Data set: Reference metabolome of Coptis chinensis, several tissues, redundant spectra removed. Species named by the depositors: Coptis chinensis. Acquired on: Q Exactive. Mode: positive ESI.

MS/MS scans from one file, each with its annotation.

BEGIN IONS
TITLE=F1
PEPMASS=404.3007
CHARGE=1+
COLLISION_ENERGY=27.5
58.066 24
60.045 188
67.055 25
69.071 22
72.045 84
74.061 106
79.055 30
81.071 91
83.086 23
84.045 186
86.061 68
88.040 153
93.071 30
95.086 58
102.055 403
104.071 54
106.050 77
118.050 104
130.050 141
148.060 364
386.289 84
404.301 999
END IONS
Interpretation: Ion C21H42NO6+, likely [M+H]+ of C21H41NO6; structure open. Confidence 0.96.
Assigned peaks: m/z 58.066 C3H8N+; m/z 60.045 C2H6NO+; m/z 67.055 C5H7+; m/z 69.071 C5H9+; m/z 72.045 C3H6NO+; m/z 74.061 C3H8NO+; m/z 79.055 C6H7+; m/z 81.071 C6H9+; m/z 83.086 C6H11+; m/z 84.045 C4H6NO+; m/z 86.061 C4H8NO+; m/z 88.040 C3H6NO2+; m/z 93.071 C7H9+; m/z 95.086 C7H11+; m/z 102.055 C4H8NO2+; m/z 104.071 C4H10NO2+; m/z 106.050 C3H8NO3+; m/z 118.050 C4H8NO3+; m/z 130.050 C5H8NO3+; m/z 148.060 C5H10NO4+; m/z 386.289 C21H40NO5+ (H2O lost); m/z 404.301 C21H42NO6+ (precursor)

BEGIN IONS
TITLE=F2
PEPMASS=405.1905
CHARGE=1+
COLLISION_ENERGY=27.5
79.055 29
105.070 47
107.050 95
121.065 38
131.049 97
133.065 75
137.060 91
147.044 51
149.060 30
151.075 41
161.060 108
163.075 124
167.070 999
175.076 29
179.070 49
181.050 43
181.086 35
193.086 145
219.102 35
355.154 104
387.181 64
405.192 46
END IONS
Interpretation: Ion formula C22H29O7+; adduct and structure open. Confidence 1.00.
Assigned peaks: m/z 105.070 C8H9+; m/z 107.050 C7H7O+; m/z 131.049 C9H7O+; m/z 133.065 C9H9O+; m/z 137.060 C8H9O2+; m/z 147.044 C9H7O2+; m/z 151.075 C9H11O2+; m/z 161.060 C10H9O2+; m/z 163.075 C10H11O2+; m/z 167.070 C9H11O3+; m/z 179.070 C10H11O3+; m/z 181.050 C9H9O4+; m/z 193.086 C11H13O3+; m/z 355.154 C21H23O5+ (CH6O2 lost); m/z 387.181 C22H27O6+ (H2O lost); m/z 405.192 C22H29O7+ (precursor)

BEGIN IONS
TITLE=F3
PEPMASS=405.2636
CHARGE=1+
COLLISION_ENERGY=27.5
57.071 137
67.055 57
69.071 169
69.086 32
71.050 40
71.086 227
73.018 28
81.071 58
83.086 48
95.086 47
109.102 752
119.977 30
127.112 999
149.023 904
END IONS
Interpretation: Ion C24H37O5+, likely [M+H]+ of C24H36O5; structure open. Confidence 0.96.
Assigned peaks: m/z 57.071 C4H9+; m/z 67.055 C5H7+; m/z 69.071 C5H9+; m/z 71.050 C4H7O+; m/z 71.086 C5H11+; m/z 81.071 C6H9+; m/z 83.086 C6H11+; m/z 95.086 C7H11+; m/z 109.102 C8H13+; m/z 127.112 C8H15O+; m/z 149.023 C8H5O3+

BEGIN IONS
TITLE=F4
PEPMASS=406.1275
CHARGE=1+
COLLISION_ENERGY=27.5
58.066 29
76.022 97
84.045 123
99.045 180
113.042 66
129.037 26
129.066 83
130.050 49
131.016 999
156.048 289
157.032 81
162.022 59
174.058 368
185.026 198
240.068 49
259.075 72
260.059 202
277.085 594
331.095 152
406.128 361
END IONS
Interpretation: Ion C15H24N3O8S+, likely [M+H]+ of C15H23N3O8S; structure open. Confidence 0.99.
Assigned peaks: m/z 76.022 C2H6NS+; m/z 84.045 C4H6NO+; m/z 99.045 C5H7O2+; m/z 113.042 C6H9S+; m/z 129.066 C5H9N2O2+; m/z 130.050 C5H8NO3+; m/z 131.016 C5H7O2S+; m/z 156.048 C7H10NOS+; m/z 157.032 C7H9O2S+; m/z 162.022 C5H8NO3S+; m/z 174.058 C7H12NO2S+; m/z 185.026 C8H9O3S+; m/z 240.068 C11H14NO3S+; m/z 259.075 C10H15N2O4S+; m/z 260.059 C10H14NO5S+; m/z 277.085 C10H17N2O5S+; m/z 331.095 C13H19N2O6S+ (C2H5NO2 lost); m/z 406.128 C15H24N3O8S+ (precursor)

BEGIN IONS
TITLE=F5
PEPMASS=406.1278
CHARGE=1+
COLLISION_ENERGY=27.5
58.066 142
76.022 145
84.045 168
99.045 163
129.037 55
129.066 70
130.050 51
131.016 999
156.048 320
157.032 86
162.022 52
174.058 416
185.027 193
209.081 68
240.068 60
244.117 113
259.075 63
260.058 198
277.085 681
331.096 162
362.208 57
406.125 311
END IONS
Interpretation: Ion C15H24N3O8S+, likely [M+H]+ of C15H23N3O8S; structure open. Confidence 0.98.
Assigned peaks: m/z 58.066 C3H8N+; m/z 76.022 C2H6NS+; m/z 84.045 C4H6NO+; m/z 99.045 C5H7O2+; m/z 129.037 C6H9OS+; m/z 129.066 C5H9N2O2+; m/z 130.050 C5H8NO3+; m/z 131.016 C5H7O2S+; m/z 156.048 C7H10NOS+; m/z 157.032 C7H9O2S+; m/z 162.022 C5H8NO3S+; m/z 174.058 C7H12NO2S+; m/z 185.027 C8H9O3S+; m/z 209.081 C11H13O4+; m/z 240.068 C11H14NO3S+; m/z 244.117 C11H18NO5+; m/z 259.075 C10H15N2O4S+; m/z 260.058 C10H14NO5S+; m/z 277.085 C10H17N2O5S+; m/z 331.096 C13H19N2O6S+ (C2H5NO2 lost); m/z 406.125 C15H24N3O8S+ (precursor)

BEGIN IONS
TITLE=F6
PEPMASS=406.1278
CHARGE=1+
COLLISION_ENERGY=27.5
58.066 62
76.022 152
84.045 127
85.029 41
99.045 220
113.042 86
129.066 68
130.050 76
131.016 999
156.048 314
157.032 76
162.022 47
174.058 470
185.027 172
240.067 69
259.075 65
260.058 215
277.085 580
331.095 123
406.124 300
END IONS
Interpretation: Ion C15H24N3O8S+, likely [M+H]+ of C15H23N3O8S; structure open. Class: Carboxylic acids and derivatives. Confidence 0.99.
Assigned peaks: m/z 58.066 C3H8N+; m/z 76.022 C2H6NS+; m/z 84.045 C4H6NO+; m/z 85.029 C4H5O2+; m/z 99.045 C5H7O2+; m/z 113.042 C6H9S+; m/z 129.066 C5H9N2O2+; m/z 130.050 C5H8NO3+; m/z 131.016 C5H7O2S+; m/z 156.048 C7H10NOS+; m/z 157.032 C7H9O2S+; m/z 162.022 C5H8NO3S+; m/z 174.058 C7H12NO2S+; m/z 185.027 C8H9O3S+; m/z 259.075 C10H15N2O4S+; m/z 260.058 C10H14NO5S+; m/z 277.085 C10H17N2O5S+; m/z 331.095 C13H19N2O6S+ (C2H5NO2 lost); m/z 406.124 C15H24N3O8S+ (precursor)

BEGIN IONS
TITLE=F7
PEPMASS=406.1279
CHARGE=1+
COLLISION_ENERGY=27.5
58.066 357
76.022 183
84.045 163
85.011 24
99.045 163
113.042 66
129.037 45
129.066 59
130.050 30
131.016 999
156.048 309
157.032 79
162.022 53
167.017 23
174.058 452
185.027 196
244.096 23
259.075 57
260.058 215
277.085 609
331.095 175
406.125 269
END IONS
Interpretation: Ion C15H24N3O8S+, likely [M+H]+ of C15H23N3O8S; structure open. Confidence 0.99.
Assigned peaks: m/z 58.066 C3H8N+; m/z 76.022 C2H6NS+; m/z 84.045 C4H6NO+; m/z 99.045 C5H7O2+; m/z 113.042 C6H9S+; m/z 129.037 C6H9OS+; m/z 129.066 C5H9N2O2+; m/z 131.016 C5H7O2S+; m/z 156.048 C7H10NOS+; m/z 157.032 C7H9O2S+; m/z 162.022 C5H8NO3S+; m/z 174.058 C7H12NO2S+; m/z 185.027 C8H9O3S+; m/z 259.075 C10H15N2O4S+; m/z 260.058 C10H14NO5S+; m/z 277.085 C10H17N2O5S+; m/z 331.095 C13H19N2O6S+ (C2H5NO2 lost); m/z 406.125 C15H24N3O8S+ (precursor)

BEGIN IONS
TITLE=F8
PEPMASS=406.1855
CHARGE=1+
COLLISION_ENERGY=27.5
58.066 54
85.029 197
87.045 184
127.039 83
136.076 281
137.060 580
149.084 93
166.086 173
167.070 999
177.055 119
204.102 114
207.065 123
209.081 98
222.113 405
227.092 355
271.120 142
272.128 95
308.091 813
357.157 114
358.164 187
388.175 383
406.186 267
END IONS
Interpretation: Ion formula C21H28NO7+; adduct and structure open. Confidence 0.98.
Assigned peaks: m/z 58.066 C3H8N+; m/z 85.029 C4H5O2+; m/z 87.045 C4H7O2+; m/z 127.039 C6H7O3+; m/z 136.076 C8H10NO+; m/z 137.060 C8H9O2+; m/z 166.086 C9H12NO2+; m/z 167.070 C9H11O3+; m/z 177.055 C10H9O3+; m/z 204.102 C12H14NO2+; m/z 207.065 C11H11O4+; m/z 209.081 C11H13O4+; m/z 222.113 C12H16NO3+; m/z 227.092 C11H15O5+; m/z 271.120 C16H17NO3+•; m/z 272.128 C16H18NO3+; m/z 308.091 C18H14NO4+ (C3H14O3 lost); m/z 357.157 C20H23NO5+•; m/z 358.164 C20H24NO5+ (CH4O2 lost); m/z 388.175 C21H26NO6+ (H2O lost); m/z 406.186 C21H28NO7+ (precursor)

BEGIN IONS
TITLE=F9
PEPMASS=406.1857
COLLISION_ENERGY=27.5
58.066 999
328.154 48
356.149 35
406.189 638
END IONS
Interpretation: Not annotated.

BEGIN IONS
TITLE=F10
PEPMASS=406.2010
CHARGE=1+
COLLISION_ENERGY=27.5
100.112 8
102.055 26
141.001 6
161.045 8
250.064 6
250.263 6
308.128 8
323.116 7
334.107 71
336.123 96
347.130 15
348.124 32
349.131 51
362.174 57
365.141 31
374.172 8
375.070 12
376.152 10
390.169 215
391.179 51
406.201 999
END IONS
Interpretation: Ion formula C25H28NO4+; adduct and structure open. Confidence 0.98.
Assigned peaks: m/z 102.055 C4H8NO2+; m/z 334.107 C20H16NO4+ (C5H12 lost); m/z 336.123 C20H18NO4+ (C5H10 lost); m/z 348.124 C21H18NO4+ (C4H10 lost); m/z 349.131 C21H19NO4+•; m/z 362.174 C23H24NO3+ (C2H4O lost); m/z 390.169 C24H24NO4+ (CH4 lost); m/z 391.179 C24H25NO4+•; m/z 406.201 C25H28NO4+ (precursor)

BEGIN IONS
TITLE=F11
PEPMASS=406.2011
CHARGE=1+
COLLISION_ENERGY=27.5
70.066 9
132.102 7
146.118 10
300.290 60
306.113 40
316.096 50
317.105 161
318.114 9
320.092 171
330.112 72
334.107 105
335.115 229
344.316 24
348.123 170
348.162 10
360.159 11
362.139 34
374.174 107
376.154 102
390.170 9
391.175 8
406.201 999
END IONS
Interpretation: Ion formula C25H28NO4+; adduct and structure open. Confidence 0.99.
Assigned peaks: m/z 146.118 C7H16NO2+; m/z 306.113 C19H16NO3+; m/z 317.105 C20H15NO3+•; m/z 320.092 C19H14NO4+ (C6H14 lost); m/z 334.107 C20H16NO4+ (C5H12 lost); m/z 335.115 C20H17NO4+•; m/z 348.123 C21H18NO4+ (C4H10 lost); m/z 360.159 C23H22NO3+ (C2H6O lost); m/z 362.139 C22H20NO4+ (C3H8 lost); m/z 374.174 C24H24NO3+ (CH4O lost); m/z 376.154 C23H22NO4+ (C2H6 lost); m/z 406.201 C25H28NO4+ (precursor)

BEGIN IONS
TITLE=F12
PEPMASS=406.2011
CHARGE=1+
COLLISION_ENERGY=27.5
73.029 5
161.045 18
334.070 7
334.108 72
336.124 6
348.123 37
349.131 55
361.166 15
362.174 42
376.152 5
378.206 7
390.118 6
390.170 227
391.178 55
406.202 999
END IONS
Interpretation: Ion formula C25H28NO4+; adduct and structure open. Confidence 0.98.
Assigned peaks: m/z 334.108 C20H16NO4+ (C5H12 lost); m/z 348.123 C21H18NO4+ (C4H10 lost); m/z 349.131 C21H19NO4+•; m/z 362.174 C23H24NO3+ (C2H4O lost); m/z 390.170 C24H24NO4+ (CH4 lost); m/z 391.178 C24H25NO4+•; m/z 406.202 C25H28NO4+ (precursor)

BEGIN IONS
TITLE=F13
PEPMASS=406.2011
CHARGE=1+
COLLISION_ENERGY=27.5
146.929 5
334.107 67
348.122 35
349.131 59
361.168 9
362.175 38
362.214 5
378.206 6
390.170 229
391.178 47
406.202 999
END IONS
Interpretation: Ion formula C25H28NO4+; adduct and structure open. Confidence 0.98.
Assigned peaks: m/z 334.107 C20H16NO4+ (C5H12 lost); m/z 349.131 C21H19NO4+•; m/z 362.175 C23H24NO3+ (C2H4O lost); m/z 390.170 C24H24NO4+ (CH4 lost); m/z 391.178 C24H25NO4+•; m/z 406.202 C25H28NO4+ (precursor)

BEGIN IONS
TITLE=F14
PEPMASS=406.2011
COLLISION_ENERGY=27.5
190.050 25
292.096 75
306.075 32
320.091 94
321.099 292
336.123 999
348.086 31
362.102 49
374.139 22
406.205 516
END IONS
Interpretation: Not annotated.

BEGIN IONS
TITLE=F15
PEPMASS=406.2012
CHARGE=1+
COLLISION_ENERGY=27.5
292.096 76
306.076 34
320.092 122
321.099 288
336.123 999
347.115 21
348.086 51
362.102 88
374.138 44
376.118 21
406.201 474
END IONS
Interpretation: Tentative composition C25H28NO4+. Confidence 0.61.
Assigned peaks: m/z 292.096 C18H14NO3+; m/z 320.092 C19H14NO4+ (C6H14 lost); m/z 321.099 C19H15NO4+•; m/z 336.123 C20H18NO4+ (C5H10 lost); m/z 406.201 C25H28NO4+ (precursor)

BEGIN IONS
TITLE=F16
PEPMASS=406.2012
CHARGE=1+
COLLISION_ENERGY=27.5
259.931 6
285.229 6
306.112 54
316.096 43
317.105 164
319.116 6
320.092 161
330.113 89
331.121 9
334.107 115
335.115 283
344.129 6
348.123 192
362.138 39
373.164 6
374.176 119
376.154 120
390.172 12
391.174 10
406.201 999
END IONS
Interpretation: Ion formula C25H28NO4+; adduct and structure open. Confidence 0.99.
Assigned peaks: m/z 306.112 C19H16NO3+; m/z 317.105 C20H15NO3+•; m/z 320.092 C19H14NO4+ (C6H14 lost); m/z 334.107 C20H16NO4+ (C5H12 lost); m/z 335.115 C20H17NO4+•; m/z 348.123 C21H18NO4+ (C4H10 lost); m/z 362.138 C22H20NO4+ (C3H8 lost); m/z 374.176 C24H24NO3+ (CH4O lost); m/z 376.154 C23H22NO4+ (C2H6 lost); m/z 406.201 C25H28NO4+ (precursor)

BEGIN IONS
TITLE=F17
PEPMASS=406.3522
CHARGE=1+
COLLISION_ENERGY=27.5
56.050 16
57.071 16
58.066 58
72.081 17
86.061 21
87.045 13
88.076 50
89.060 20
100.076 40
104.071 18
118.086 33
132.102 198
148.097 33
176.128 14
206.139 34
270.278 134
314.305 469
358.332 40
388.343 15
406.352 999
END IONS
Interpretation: Ion formula C22H48NO5+; adduct and structure open. Confidence 0.99.
Assigned peaks: m/z 58.066 C3H8N+; m/z 86.061 C4H8NO+; m/z 88.076 C4H10NO+; m/z 100.076 C5H10NO+; m/z 118.086 C5H12NO2+; m/z 132.102 C6H14NO2+; m/z 148.097 C6H14NO3+; m/z 206.139 C9H20NO4+; m/z 270.278 C17H36NO+; m/z 314.305 C19H40NO2+ (C3H8O3 lost); m/z 358.332 C21H44NO3+ (CH4O2 lost); m/z 406.352 C22H48NO5+ (precursor)

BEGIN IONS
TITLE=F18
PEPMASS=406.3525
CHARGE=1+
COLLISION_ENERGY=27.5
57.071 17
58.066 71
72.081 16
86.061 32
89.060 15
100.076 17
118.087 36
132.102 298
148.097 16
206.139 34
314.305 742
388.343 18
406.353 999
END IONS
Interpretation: Ion formula C22H48NO5+; adduct and structure open. Confidence 0.99.
Assigned peaks: m/z 58.066 C3H8N+; m/z 86.061 C4H8NO+; m/z 118.087 C5H12NO2+; m/z 132.102 C6H14NO2+; m/z 206.139 C9H20NO4+; m/z 314.305 C19H40NO2+ (C3H8O3 lost); m/z 406.353 C22H48NO5+ (precursor)

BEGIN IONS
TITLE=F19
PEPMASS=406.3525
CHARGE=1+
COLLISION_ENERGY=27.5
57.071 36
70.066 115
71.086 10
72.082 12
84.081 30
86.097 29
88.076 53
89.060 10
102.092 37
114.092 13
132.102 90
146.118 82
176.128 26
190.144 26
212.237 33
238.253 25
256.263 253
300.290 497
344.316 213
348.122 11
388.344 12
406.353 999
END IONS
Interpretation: Ion formula C22H48NO5+; adduct and structure open. Confidence 0.98.
Assigned peaks: m/z 57.071 C4H9+; m/z 70.066 C4H8N+; m/z 84.081 C5H10N+; m/z 86.097 C5H12N+; m/z 88.076 C4H10NO+; m/z 102.092 C5H12NO+; m/z 132.102 C6H14NO2+; m/z 146.118 C7H16NO2+; m/z 176.128 C8H18NO3+; m/z 190.144 C9H20NO3+; m/z 212.237 C14H30N+; m/z 256.263 C16H34NO+; m/z 300.290 C18H38NO2+; m/z 344.316 C20H42NO3+ (C2H6O2 lost); m/z 406.353 C22H48NO5+ (precursor)

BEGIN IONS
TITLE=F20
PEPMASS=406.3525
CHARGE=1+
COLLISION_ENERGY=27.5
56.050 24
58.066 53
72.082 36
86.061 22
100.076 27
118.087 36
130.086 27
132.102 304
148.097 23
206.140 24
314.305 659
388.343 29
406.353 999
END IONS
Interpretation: Ion formula C22H48NO5+; adduct and structure open. Confidence 0.99.
Assigned peaks: m/z 58.066 C3H8N+; m/z 72.082 C4H10N+; m/z 100.076 C5H10NO+; m/z 118.087 C5H12NO2+; m/z 130.086 C6H12NO2+; m/z 132.102 C6H14NO2+; m/z 314.305 C19H40NO2+ (C3H8O3 lost); m/z 388.343 C22H46NO4+ (H2O lost); m/z 406.353 C22H48NO5+ (precursor)

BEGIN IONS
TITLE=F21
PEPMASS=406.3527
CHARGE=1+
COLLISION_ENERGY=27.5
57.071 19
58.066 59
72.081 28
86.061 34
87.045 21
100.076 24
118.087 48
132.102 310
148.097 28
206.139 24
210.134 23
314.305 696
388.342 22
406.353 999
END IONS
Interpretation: Ion formula C22H48NO5+; adduct and structure open. Confidence 0.99.
Assigned peaks: m/z 58.066 C3H8N+; m/z 72.081 C4H10N+; m/z 86.061 C4H8NO+; m/z 118.087 C5H12NO2+; m/z 132.102 C6H14NO2+; m/z 148.097 C6H14NO3+; m/z 314.305 C19H40NO2+ (C3H8O3 lost); m/z 406.353 C22H48NO5+ (precursor)

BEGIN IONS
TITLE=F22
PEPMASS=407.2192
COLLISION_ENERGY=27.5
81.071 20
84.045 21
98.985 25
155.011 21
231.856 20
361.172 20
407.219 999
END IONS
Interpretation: Not annotated.

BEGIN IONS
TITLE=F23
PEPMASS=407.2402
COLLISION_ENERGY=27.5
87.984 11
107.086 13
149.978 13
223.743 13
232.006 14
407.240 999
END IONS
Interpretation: Unassigned.

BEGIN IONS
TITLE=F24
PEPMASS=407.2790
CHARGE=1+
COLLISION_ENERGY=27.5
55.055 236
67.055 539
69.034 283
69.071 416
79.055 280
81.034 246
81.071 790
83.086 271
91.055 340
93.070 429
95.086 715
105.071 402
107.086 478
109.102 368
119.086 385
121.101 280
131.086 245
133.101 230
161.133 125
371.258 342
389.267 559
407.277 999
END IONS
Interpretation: Ion formula C24H39O5+; adduct and structure open. Confidence 1.00.
Assigned peaks: m/z 55.055 C4H7+; m/z 67.055 C5H7+; m/z 69.034 C4H5O+; m/z 69.071 C5H9+; m/z 79.055 C6H7+; m/z 81.034 C5H5O+; m/z 81.071 C6H9+; m/z 83.086 C6H11+; m/z 91.055 C7H7+; m/z 93.070 C7H9+; m/z 95.086 C7H11+; m/z 105.071 C8H9+; m/z 107.086 C8H11+; m/z 109.102 C8H13+; m/z 119.086 C9H11+; m/z 121.101 C9H13+; m/z 131.086 C10H11+; m/z 133.101 C10H13+; m/z 161.133 C12H17+; m/z 371.258 C24H35O3+ (2 H2O lost); m/z 389.267 C24H37O4+ (H2O lost); m/z 407.277 C24H39O5+ (precursor)

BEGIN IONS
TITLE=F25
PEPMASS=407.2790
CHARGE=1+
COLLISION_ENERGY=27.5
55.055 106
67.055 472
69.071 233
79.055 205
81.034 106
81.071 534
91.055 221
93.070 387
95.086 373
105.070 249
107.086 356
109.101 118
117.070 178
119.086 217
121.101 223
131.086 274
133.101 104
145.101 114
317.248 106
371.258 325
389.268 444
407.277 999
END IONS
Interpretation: Ion formula C24H39O5+; adduct and structure open. Confidence 1.00.
Assigned peaks: m/z 55.055 C4H7+; m/z 67.055 C5H7+; m/z 69.071 C5H9+; m/z 79.055 C6H7+; m/z 81.034 C5H5O+; m/z 81.071 C6H9+; m/z 91.055 C7H7+; m/z 93.070 C7H9+; m/z 95.086 C7H11+; m/z 105.070 C8H9+; m/z 107.086 C8H11+; m/z 109.101 C8H13+; m/z 117.070 C9H9+; m/z 119.086 C9H11+; m/z 121.101 C9H13+; m/z 131.086 C10H11+; m/z 133.101 C10H13+; m/z 145.101 C11H13+; m/z 317.248 C21H33O2+ (C3H6O3 lost); m/z 371.258 C24H35O3+ (2 H2O lost); m/z 389.268 C24H37O4+ (H2O lost); m/z 407.277 C24H39O5+ (precursor)
